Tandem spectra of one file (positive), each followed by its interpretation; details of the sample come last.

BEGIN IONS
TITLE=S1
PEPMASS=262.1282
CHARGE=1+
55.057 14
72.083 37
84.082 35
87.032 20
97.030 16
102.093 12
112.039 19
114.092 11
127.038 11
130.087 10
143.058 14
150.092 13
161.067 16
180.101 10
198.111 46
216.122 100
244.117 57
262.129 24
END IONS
Composition C11H20NO6+; not identified further. Confidence 1.00. RT = 1.3 min.
Fragment ions: m/z 262.129 C11H20NO6+ precursor | m/z 244.117 C11H18NO5+ (H2O lost) | m/z 216.122 C10H18NO4+ (CH2O2 lost) | m/z 198.111 C10H16NO3+ (CH2O2 + H2O lost) | m/z 180.101 C10H14NO2+ (CH6O4 lost) | m/z 150.092 C9H12NO+ | m/z 130.087 C6H12NO2+ | m/z 114.092 C6H12NO+ | m/z 112.039 C5H6NO2+ | m/z 97.030 C5H5O2+ | m/z 84.082 C5H10N+

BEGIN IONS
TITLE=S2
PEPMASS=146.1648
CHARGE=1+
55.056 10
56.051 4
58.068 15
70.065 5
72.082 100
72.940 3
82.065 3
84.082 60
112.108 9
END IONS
spermidine, C7H19N3, [M+H]+, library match (level 2). SMILES NCCCCNCCCN. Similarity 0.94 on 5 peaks. RT = 1.1 min.
Fragment ions: m/z 72.082 C4H10N+ from *CCCCN | m/z 70.065 C4H8N+ (C3H12N2 lost)

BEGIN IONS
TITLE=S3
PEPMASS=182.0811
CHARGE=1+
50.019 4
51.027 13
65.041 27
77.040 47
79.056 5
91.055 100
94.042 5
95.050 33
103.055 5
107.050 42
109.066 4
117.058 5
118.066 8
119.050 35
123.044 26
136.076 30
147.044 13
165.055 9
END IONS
Neutral formula C9H11NO3 ([M+H]+); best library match Tyrosine, SMILES NC(Cc1ccc(O)cc1)C(=O)O. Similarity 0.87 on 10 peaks. RT = 1.5 min.
Fragment ions: m/z 165.055 C9H9O3+ (NH3 lost) | m/z 147.044 C9H7O2+ (H2O + NH3 lost) | m/z 136.076 C8H10NO+ tyrosine immonium | m/z 123.044 C7H7O2+ (C2H5NO lost) | m/z 119.050 C8H7O+ (CH5NO2 lost) | m/z 118.066 C8H8N+ (CH2O2 + H2O lost) | m/z 109.066 C7H9O+ from *Cc1ccc(O)cc1 | m/z 107.050 C7H7O+ hydroxybenzyl | m/z 103.055 C8H7+ (CH5NO3 lost) | m/z 95.050 C6H7O+ from *c1ccc(O)cc1 | m/z 91.055 C7H7+ benzyl/tropylium

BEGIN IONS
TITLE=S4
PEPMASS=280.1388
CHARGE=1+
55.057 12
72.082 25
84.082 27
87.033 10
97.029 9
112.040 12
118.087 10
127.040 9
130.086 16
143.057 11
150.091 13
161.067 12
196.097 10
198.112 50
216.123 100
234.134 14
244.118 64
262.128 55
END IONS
Level 3: related to the [M+H]+ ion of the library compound, CC(C)(C)C(N)C(=O)OCC(=O)C(O)C(O)C(O)CO, with -CH2 (-14.0157 Da). So [M+H]+ of C11H21NO7. Most simply one CH2 fewer (demethylated form or lower homolog), position undetermined. The scaffold is a hypothesis. RT = 1.4 min.
Fragment ions: m/z 262.128 C11H20NO6+ (H2O lost) | m/z 244.118 C11H18NO5+ (2 H2O lost) | m/z 234.134 C10H20NO5+ (CH2O2 lost) | m/z 216.123 C10H18NO4+ (CH2O2 + H2O lost) | m/z 198.112 C10H16NO3+ (CH6O4 lost) | m/z 196.097 C10H14NO3+ (CH8O4 lost) | m/z 150.091 C9H12NO+ | m/z 130.086 C6H12NO2+ | m/z 118.087 C5H12NO2+ | m/z 97.029 C5H5O2+ | m/z 84.082 C5H10N+

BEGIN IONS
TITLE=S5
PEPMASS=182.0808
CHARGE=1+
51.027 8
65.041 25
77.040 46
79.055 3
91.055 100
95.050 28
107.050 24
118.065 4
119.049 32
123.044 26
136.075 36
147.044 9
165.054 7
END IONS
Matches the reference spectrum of Tyrosine. Formula C9H11NO3, ion [M+H]+, structure C(c1ccc(O)cc1)C(N)C(=O)O. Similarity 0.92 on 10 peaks. RT = 1.5 min.
Fragment ions: m/z 147.044 C9H7O2+ (H2O + NH3 lost) | m/z 136.075 C8H10NO+ tyrosine immonium | m/z 123.044 C7H7O2+ (C2H5NO lost) | m/z 119.049 C8H7O+ (CH5NO2 lost) | m/z 118.065 C8H8N+ (CH2O2 + H2O lost) | m/z 107.050 C7H7O+ hydroxybenzyl | m/z 95.050 C6H7O+ from *c1ccc(O)cc1 | m/z 91.055 C7H7+ benzyl/tropylium | m/z 79.055 C6H7+

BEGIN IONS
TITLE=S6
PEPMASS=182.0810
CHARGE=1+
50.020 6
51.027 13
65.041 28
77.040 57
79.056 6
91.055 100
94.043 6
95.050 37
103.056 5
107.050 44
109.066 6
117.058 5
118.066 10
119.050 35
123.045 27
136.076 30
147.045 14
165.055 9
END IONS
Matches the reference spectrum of Tyrosine. Formula C9H11NO3, ion [M+H]+, structure NC(Cc1ccc(O)cc1)C(=O)O. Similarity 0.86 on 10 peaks. RT = 1.4 min.
Fragment ions: m/z 165.055 C9H9O3+ (NH3 lost) | m/z 147.045 C9H7O2+ (H2O + NH3 lost) | m/z 136.076 C8H10NO+ tyrosine immonium | m/z 123.045 C7H7O2+ (C2H5NO lost) | m/z 119.050 C8H7O+ (CH5NO2 lost) | m/z 118.066 C8H8N+ (CH2O2 + H2O lost) | m/z 107.050 C7H7O+ hydroxybenzyl | m/z 95.050 C6H7O+ from *c1ccc(O)cc1 | m/z 91.055 C7H7+ benzyl/tropylium

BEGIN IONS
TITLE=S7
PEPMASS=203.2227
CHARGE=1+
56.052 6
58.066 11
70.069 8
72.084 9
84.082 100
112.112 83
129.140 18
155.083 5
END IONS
Spermine, C10H26N4, [M+H]+, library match (level 2). SMILES NCCCNCCCCNCCCN. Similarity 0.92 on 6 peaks. RT = 1.1 min.
Fragment ions: m/z 129.140 C7H17N2+ from *CCCCNCCCN | m/z 84.082 C5H10N+ | m/z 58.066 C3H8N+

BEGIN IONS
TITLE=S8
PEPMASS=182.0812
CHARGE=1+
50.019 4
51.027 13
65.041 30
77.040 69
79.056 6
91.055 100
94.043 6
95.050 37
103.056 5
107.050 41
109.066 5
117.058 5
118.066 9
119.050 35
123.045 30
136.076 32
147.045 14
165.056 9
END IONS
[M+H]+, C9H11NO3, NC(Cc1ccc(O)cc1)C(=O)O, Tyrosine [level 2]. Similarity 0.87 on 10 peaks. RT = 1.4 min.
Fragment ions: m/z 165.056 C9H9O3+ (NH3 lost) | m/z 147.045 C9H7O2+ (H2O + NH3 lost) | m/z 136.076 C8H10NO+ tyrosine immonium | m/z 123.045 C7H7O2+ (C2H5NO lost) | m/z 119.050 C8H7O+ (CH5NO2 lost) | m/z 118.066 C8H8N+ (CH2O2 + H2O lost) | m/z 109.066 C7H9O+ from *Cc1ccc(O)cc1 | m/z 107.050 C7H7O+ hydroxybenzyl | m/z 95.050 C6H7O+ from *c1ccc(O)cc1 | m/z 91.055 C7H7+ benzyl/tropylium

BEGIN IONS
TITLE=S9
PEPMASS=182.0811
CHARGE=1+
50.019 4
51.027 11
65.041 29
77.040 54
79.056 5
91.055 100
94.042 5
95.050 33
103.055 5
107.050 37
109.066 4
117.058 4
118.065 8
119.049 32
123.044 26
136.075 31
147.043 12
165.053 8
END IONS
[M+H]+ of Tyrosine (C9H11NO3); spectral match. NC(Cc1ccc(O)cc1)C(=O)O. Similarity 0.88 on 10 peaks. RT = 1.4 min.
Fragment ions: m/z 147.043 C9H7O2+ (H2O + NH3 lost) | m/z 136.075 C8H10NO+ tyrosine immonium | m/z 123.044 C7H7O2+ (C2H5NO lost) | m/z 119.049 C8H7O+ (CH5NO2 lost) | m/z 118.065 C8H8N+ (CH2O2 + H2O lost) | m/z 109.066 C7H9O+ from *Cc1ccc(O)cc1 | m/z 107.050 C7H7O+ hydroxybenzyl | m/z 103.055 C8H7+ (CH5NO3 lost) | m/z 95.050 C6H7O+ from *c1ccc(O)cc1 | m/z 91.055 C7H7+ benzyl/tropylium

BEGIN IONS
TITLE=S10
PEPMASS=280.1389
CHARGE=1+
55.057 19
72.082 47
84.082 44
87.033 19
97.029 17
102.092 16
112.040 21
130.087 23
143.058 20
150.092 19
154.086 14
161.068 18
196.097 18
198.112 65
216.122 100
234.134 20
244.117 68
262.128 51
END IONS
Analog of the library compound (CC(C)(C)C(N)C(=O)OCC(=O)C(O)C(O)C(O)CO); mass difference -14.0157, -CH2. Ion C11H22NO7+, neutral C11H21NO7. The link is tentative. RT = 1.3 min.
Fragment ions: m/z 262.128 C11H20NO6+ (H2O lost) | m/z 244.117 C11H18NO5+ (2 H2O lost) | m/z 234.134 C10H20NO5+ (CH2O2 lost) | m/z 216.122 C10H18NO4+ (CH2O2 + H2O lost) | m/z 198.112 C10H16NO3+ (CH6O4 lost) | m/z 196.097 C10H14NO3+ (CH8O4 lost) | m/z 154.086 C8H12NO2+ | m/z 150.092 C9H12NO+ | m/z 130.087 C6H12NO2+ | m/z 102.092 C5H12NO+ | m/z 97.029 C5H5O2+ | m/z 84.082 C5H10N+

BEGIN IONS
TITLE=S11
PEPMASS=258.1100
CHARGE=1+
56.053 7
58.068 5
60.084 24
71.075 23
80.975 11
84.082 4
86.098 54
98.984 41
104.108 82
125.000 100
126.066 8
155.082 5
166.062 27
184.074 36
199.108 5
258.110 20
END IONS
[M+H]+ of Glycero-3-phosphocholine (C8H20NO6P); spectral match. P(=O)([O-])(OCC[N+](C)(C)C)OCC(O)CO Ambiguous: LPE O-3:0 (CCCOCC(O)COP(=O)(O)OCCN) fits too. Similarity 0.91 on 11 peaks. RT = 1.3 min.
Fragment ions: m/z 258.110 C8H21NO6P+ precursor | m/z 184.074 C5H15NO4P+ (C3H6O2 lost) | m/z 166.062 C5H13NO3P+ (C3H8O3 lost) | m/z 125.000 C2H6O4P+ | m/z 104.108 C5H14NO+ | m/z 98.984 H4O4P+ | m/z 86.098 C5H12N+ | m/z 80.975 H2O3P+

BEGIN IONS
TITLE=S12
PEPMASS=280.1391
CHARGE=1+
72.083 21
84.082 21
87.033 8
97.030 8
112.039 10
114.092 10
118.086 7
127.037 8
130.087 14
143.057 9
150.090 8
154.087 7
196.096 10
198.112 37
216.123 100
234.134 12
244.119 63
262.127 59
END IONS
Level 3: related to the [M+H]+ ion of a known compound, CC(C)(C)C(N)C(=O)OCC(=O)C(O)C(O)C(O)CO, with -CH2 (-14.0157 Da). Likely C11H21NO7, observed as [M+H]+. Most simply one CH2 fewer (demethylated form or lower homolog), position undetermined. The link is tentative. RT = 1.4 min.
Fragment ions: m/z 262.127 C11H20NO6+ (H2O lost) | m/z 244.119 C11H18NO5+ (2 H2O lost) | m/z 234.134 C10H20NO5+ (CH2O2 lost) | m/z 216.123 C10H18NO4+ (CH2O2 + H2O lost) | m/z 198.112 C10H16NO3+ (CH6O4 lost) | m/z 154.087 C8H12NO2+ | m/z 150.090 C9H12NO+ | m/z 130.087 C6H12NO2+ | m/z 118.086 C5H12NO2+ | m/z 114.092 C6H12NO+ | m/z 84.082 C5H10N+

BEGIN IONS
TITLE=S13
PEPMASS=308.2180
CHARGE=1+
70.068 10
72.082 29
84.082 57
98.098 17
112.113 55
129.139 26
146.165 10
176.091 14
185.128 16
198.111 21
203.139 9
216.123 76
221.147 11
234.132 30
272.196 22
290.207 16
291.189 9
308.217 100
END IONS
Likely formula C13H29N3O5 ([M+H]+, ion C13H30N3O5+). Confidence 0.94. RT = 1.1 min.
Fragment ions: m/z 308.217 C13H30N3O5+ precursor | m/z 290.207 C13H28N3O4+ (H2O lost) | m/z 272.196 C13H26N3O3+ (2 H2O lost) | m/z 216.123 C10H18NO4+ (C3H12N2O lost) | m/z 203.139 C9H19N2O3+ | m/z 176.091 C7H14NO4+ | m/z 146.165 C7H20N3+ | m/z 129.139 C7H17N2+ | m/z 112.113 C7H14N+ | m/z 98.098 C6H12N+ | m/z 84.082 C5H10N+

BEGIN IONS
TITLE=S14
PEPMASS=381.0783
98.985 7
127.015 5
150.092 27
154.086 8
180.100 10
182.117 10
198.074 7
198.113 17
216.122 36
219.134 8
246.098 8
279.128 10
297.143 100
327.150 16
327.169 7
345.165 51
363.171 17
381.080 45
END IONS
Unknown. RT = 1.3 min

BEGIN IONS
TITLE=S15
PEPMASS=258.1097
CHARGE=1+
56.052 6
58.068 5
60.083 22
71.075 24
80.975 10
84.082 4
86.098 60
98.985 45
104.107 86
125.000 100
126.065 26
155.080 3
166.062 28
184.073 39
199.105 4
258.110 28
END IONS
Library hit: Glycero-3-phosphocholine; C8H20NO6P; [M+H]+; O(CC(O)CO)P(=O)([O-])OCC[N+](C)(C)C. Could also be LPE O-3:0 (CCCOCC(O)COP(=O)(O)OCCN). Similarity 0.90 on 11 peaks. RT = 1.3 min.
Fragment ions: m/z 258.110 C8H21NO6P+ precursor | m/z 184.073 C5H15NO4P+ (C3H6O2 lost) | m/z 125.000 C2H6O4P+ | m/z 104.107 C5H14NO+ | m/z 98.985 H4O4P+ | m/z 80.975 H2O3P+

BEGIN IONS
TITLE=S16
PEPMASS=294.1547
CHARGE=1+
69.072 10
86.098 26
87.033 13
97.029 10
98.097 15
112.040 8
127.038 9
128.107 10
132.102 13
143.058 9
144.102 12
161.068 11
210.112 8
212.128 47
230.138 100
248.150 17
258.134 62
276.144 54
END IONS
Likely formula C12H23NO7 ([M+H]+, ion C12H24NO7+). Confidence 0.99. RT = 1.5 min.
Fragment ions: m/z 276.144 C12H22NO6+ (H2O lost) | m/z 258.134 C12H20NO5+ (2 H2O lost) | m/z 248.150 C11H22NO5+ (CH2O2 lost) | m/z 230.138 C11H20NO4+ (CH2O2 + H2O lost) | m/z 212.128 C11H18NO3+ (CH6O4 lost) | m/z 210.112 C11H16NO3+ (CH8O4 lost) | m/z 144.102 C7H14NO2+ | m/z 132.102 C6H14NO2+ | m/z 128.107 C7H14NO+ | m/z 127.038 C6H7O3+ | m/z 112.040 C5H6NO2+ | m/z 98.097 C6H12N+ | m/z 97.029 C5H5O2+

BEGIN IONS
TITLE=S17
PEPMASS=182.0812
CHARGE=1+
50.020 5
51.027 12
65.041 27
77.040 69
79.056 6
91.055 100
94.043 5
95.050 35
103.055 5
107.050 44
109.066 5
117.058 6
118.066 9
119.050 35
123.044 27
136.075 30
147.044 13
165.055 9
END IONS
Level 2: Tyrosine | C9H11NO3 | [M+H]+ | NC(Cc1ccc(O)cc1)C(=O)O. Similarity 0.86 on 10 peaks. RT = 1.5 min.
Fragment ions: m/z 165.055 C9H9O3+ (NH3 lost) | m/z 147.044 C9H7O2+ (H2O + NH3 lost) | m/z 136.075 C8H10NO+ tyrosine immonium | m/z 123.044 C7H7O2+ (C2H5NO lost) | m/z 119.050 C8H7O+ (CH5NO2 lost) | m/z 118.066 C8H8N+ (CH2O2 + H2O lost) | m/z 109.066 C7H9O+ from *Cc1ccc(O)cc1 | m/z 107.050 C7H7O+ hydroxybenzyl | m/z 103.055 C8H7+ (CH5NO3 lost) | m/z 95.050 C6H7O+ from *c1ccc(O)cc1 | m/z 91.055 C7H7+ benzyl/tropylium

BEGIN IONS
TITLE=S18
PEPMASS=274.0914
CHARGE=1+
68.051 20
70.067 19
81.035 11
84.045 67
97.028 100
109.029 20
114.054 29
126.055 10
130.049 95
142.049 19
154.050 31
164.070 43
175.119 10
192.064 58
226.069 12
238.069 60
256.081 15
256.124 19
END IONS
Composition C11H16NO7+; not identified further. Confidence 0.99. RT = 1.4 min.
Fragment ions: m/z 256.081 C11H14NO6+ (H2O lost) | m/z 164.070 C9H10NO2+ | m/z 154.050 C7H8NO3+ | m/z 142.049 C6H8NO3+ | m/z 130.049 C5H8NO3+ | m/z 126.055 C6H8NO2+ | m/z 114.054 C5H8NO2+ | m/z 109.029 C6H5O2+ | m/z 97.028 C5H5O2+ | m/z 84.045 C4H6NO+

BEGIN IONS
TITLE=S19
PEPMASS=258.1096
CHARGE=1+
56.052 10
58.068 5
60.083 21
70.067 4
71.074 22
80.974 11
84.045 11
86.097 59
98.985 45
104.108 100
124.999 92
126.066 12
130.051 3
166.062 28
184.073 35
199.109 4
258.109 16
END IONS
[M+H]+ of Glycero-3-phosphocholine (C8H20NO6P); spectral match. C[N+](C)(C)CCOP(=O)([O-])OCC(O)CO The spectrum does not separate it from LPE O-3:0 (CCCOCC(O)COP(=O)(O)OCCN). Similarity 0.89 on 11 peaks. RT = 1.3 min.
Fragment ions: m/z 258.109 C8H21NO6P+ precursor | m/z 184.073 C5H15NO4P+ (C3H6O2 lost) | m/z 166.062 C5H13NO3P+ (C3H8O3 lost) | m/z 124.999 C2H6O4P+ | m/z 104.108 C5H14NO+ | m/z 98.985 H4O4P+ | m/z 86.097 C5H12N+ | m/z 80.974 H2O3P+

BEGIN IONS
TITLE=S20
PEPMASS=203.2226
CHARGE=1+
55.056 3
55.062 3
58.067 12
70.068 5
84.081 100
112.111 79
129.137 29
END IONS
[M+H]+, C10H26N4, NCCCNCCCCNCCCN, Spermine [level 2]. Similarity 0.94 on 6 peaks. RT = 1.1 min.
Fragment ions: m/z 84.081 C5H10N+

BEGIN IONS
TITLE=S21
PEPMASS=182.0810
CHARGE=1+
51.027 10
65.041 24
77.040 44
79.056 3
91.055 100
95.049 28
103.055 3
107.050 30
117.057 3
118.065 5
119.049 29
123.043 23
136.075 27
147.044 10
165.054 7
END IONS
Level 2: Tyrosine | C9H11NO3 | [M+H]+ | O=C(O)C(N)Cc1ccc(O)cc1. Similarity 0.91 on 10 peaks. RT = 1.5 min.
Fragment ions: m/z 165.054 C9H9O3+ (NH3 lost) | m/z 147.044 C9H7O2+ (H2O + NH3 lost) | m/z 136.075 C8H10NO+ tyrosine immonium | m/z 123.043 C7H7O2+ (C2H5NO lost) | m/z 119.049 C8H7O+ (CH5NO2 lost) | m/z 118.065 C8H8N+ (CH2O2 + H2O lost) | m/z 107.050 C7H7O+ hydroxybenzyl | m/z 103.055 C8H7+ (CH5NO3 lost) | m/z 95.049 C6H7O+ from *c1ccc(O)cc1 | m/z 91.055 C7H7+ benzyl/tropylium

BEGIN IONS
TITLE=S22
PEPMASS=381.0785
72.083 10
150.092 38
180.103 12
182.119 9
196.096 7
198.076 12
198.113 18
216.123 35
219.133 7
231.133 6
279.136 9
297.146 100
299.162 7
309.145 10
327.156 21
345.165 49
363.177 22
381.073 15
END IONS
Unknown. RT = 1.3 min

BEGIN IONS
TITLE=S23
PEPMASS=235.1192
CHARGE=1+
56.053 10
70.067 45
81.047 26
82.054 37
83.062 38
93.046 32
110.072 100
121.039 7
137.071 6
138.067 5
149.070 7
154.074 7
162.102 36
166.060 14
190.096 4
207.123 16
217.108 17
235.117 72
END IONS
C11H14N4O2, seen as [M+H]+. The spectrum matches Cyclo(his-pro), O=C1NC(Cc2cnc[nH]2)C(=O)N2CCCC12 (MSI level 2). RT = 1.4 min.
Fragment ions: m/z 235.117 C11H15N4O2+ precursor | m/z 217.108 C11H13N4O+ (H2O lost) | m/z 207.123 C10H15N4O+ (CO lost) | m/z 162.102 C9H12N3+ (C2H3NO2 lost) | m/z 149.070 C8H9N2O+ (C3H6N2O lost) | m/z 138.067 C6H8N3O+ (C5H7NO lost) | m/z 137.071 C7H9N2O+ (C4H6N2O lost) | m/z 121.039 C6H5N2O+ | m/z 110.072 C5H8N3+ | m/z 93.046 C5H5N2+

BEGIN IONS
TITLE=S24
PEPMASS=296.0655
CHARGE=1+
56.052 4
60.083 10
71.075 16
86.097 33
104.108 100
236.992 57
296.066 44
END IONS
C8H20NO6P, seen as [M+K]+; assigned to Glycero-3-phosphocholine, C[N+](C)(C)CCOP(=O)([O-])OCC(O)CO. Confidence 0.93. RT = 1.3 min.
Fragment ions: m/z 296.066 C8H20KNO6P+ precursor | m/z 236.992 C5H11KO6P+ from *CCOP(=O)([O-])OCC(O)CO | m/z 104.108 C5H14NO+ choline | m/z 86.097 C5H12N+
Possible structures for C8H20NO6P [M+K]+ (probability): 0.93 Glycero-3-phosphocholine, C[N+](C)(C)CCOP(=O)([O-])OCC(O)CO | 0.07 other

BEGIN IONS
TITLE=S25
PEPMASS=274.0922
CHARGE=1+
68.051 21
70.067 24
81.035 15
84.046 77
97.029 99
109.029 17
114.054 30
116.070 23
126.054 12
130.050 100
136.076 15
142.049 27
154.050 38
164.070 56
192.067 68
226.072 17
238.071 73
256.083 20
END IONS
Composition C11H16NO7+; not identified further. Confidence 0.99. RT = 1.4 min.
Fragment ions: m/z 256.083 C11H14NO6+ (H2O lost) | m/z 238.071 C11H12NO5+ (2 H2O lost) | m/z 226.072 C10H12NO5+ (CH4O2 lost) | m/z 192.067 C10H10NO3+ (CH6O4 lost) | m/z 164.070 C9H10NO2+ | m/z 154.050 C7H8NO3+ | m/z 136.076 C8H10NO+ | m/z 130.050 C5H8NO3+ | m/z 116.070 C5H10NO2+ | m/z 114.054 C5H8NO2+ | m/z 109.029 C6H5O2+ | m/z 97.029 C5H5O2+
Possible structures for C11H17NO8 [M+H-H2O]+ (probability): 0.12 N-Fructosyl pyroglutamate, O=C(O)C1CCC(=O)N1CC1(O)OC(CO)C(O)C1O | 0.07 O=C(O)C1CCC(=O)N1CC1(O)OCC(O)C(O)C1O | 0.04 O=C(CN1C(=O)CCC1C(=O)O)C(O)C(O)C(O)CO | 0.77 other

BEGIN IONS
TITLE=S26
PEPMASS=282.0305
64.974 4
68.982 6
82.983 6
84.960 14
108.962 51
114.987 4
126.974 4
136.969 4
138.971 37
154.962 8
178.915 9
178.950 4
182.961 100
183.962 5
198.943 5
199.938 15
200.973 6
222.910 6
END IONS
Not annotated. RT = 1.2 min

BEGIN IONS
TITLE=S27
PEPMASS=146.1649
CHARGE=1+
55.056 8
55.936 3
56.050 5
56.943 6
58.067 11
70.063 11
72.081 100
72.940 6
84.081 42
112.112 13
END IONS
Level 2: spermidine | C7H19N3 | [M+H]+ | C(CCN)CNCCCN. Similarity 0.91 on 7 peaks. RT = 1.1 min.
Fragment ions: m/z 72.081 C4H10N+ from *CCCCN | m/z 56.050 C3H6N+ (C4H14N2 lost)

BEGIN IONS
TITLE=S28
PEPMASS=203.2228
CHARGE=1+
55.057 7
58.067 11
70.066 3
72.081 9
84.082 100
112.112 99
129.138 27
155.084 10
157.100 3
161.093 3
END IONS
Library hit: Spermine; C10H26N4; [M+H]+; NCCCNCCCCNCCCN. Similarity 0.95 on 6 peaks. RT = 1.1 min.
Fragment ions: m/z 129.138 C7H17N2+ from *CCCCNCCCN | m/z 84.082 C5H10N+ | m/z 72.081 C4H10N+ | m/z 70.066 C4H8N+

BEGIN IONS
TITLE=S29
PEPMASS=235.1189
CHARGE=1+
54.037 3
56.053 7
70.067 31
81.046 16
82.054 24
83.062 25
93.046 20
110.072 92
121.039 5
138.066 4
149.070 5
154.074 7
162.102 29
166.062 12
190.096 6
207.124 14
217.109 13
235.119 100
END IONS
C11H14N4O2, seen as [M+H]+. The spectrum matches Cyclo(his-pro), O=C1NC(Cc2cnc[nH]2)C(=O)N2CCCC12 (MSI level 2). RT = 1.4 min.
Fragment ions: m/z 235.119 C11H15N4O2+ precursor | m/z 217.109 C11H13N4O+ (H2O lost) | m/z 207.124 C10H15N4O+ (CO lost) | m/z 166.062 C7H8N3O2+ (C4H7N lost) | m/z 162.102 C9H12N3+ (C2H3NO2 lost) | m/z 149.070 C8H9N2O+ (C3H6N2O lost) | m/z 138.066 C6H8N3O+ (C5H7NO lost) | m/z 121.039 C6H5N2O+ | m/z 110.072 C5H8N3+ | m/z 93.046 C5H5N2+ | m/z 83.062 C4H7N2+

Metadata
Source given for the study: vinegar
MS platform: Agilent 5977B,  TripleTOF5600
Material: commercial vinegar
Title: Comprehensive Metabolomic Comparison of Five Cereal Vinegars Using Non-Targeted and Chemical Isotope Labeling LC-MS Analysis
